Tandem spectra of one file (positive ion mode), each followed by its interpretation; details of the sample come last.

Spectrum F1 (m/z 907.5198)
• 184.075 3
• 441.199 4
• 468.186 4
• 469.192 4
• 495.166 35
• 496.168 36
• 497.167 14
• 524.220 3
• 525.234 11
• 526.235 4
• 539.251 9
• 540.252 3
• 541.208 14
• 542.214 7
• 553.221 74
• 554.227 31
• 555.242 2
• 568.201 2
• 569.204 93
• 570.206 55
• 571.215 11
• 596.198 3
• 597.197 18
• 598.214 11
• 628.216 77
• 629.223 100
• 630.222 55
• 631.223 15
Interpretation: Not annotated. tR 7.5 min.

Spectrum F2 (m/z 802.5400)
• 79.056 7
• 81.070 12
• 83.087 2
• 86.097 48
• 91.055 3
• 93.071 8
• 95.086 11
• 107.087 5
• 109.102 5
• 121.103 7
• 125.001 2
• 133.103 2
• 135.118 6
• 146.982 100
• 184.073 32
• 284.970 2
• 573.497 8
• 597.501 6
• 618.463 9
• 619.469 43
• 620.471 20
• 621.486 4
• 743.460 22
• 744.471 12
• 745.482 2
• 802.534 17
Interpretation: Ion formula C44H78NNaO8P+; adduct and structure open. Likely class: Glycerophospholipids. (p = 0.97). tR 7.8 min.
Peak formulas, by exact mass: 81.070 = C6H9+ | 86.097 = C5H12N+ | 95.086 = C7H11+ | 146.982 = C2H5NaO4P+ | 743.460 = C41H69NaO8P+ (C3H9N lost) | 744.471 = C41H70NaO8P+• | 802.534 = C44H78NNaO8P+ (precursor)

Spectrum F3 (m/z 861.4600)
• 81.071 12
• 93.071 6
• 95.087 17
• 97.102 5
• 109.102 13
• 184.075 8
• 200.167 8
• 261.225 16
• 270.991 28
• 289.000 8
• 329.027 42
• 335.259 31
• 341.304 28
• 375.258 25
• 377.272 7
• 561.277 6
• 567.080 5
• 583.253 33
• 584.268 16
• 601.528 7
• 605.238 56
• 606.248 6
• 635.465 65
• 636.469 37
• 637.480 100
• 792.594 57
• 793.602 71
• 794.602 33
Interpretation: Not annotated. tR 7.7 min.

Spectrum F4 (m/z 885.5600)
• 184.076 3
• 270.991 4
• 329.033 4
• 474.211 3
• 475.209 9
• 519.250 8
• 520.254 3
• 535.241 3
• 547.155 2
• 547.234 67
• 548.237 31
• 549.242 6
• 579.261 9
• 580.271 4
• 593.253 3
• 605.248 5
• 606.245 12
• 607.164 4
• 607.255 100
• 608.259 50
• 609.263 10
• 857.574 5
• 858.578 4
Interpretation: No annotation. tR 7.6 min.

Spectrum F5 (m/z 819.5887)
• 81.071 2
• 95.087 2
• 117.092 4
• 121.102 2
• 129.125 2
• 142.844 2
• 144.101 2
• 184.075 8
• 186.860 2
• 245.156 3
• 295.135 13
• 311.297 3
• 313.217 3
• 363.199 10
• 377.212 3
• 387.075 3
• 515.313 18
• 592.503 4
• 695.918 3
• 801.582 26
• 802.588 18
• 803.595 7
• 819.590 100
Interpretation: No annotation. tR 7.7 min.

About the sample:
Sample origin: Zea mays
MS platform: Q-Exactive
Study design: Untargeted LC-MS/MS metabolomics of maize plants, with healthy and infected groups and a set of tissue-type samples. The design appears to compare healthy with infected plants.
Health: infected
Method: Q-Exactive LC-MS/MS
Dataset: 3D-Maize I
Repository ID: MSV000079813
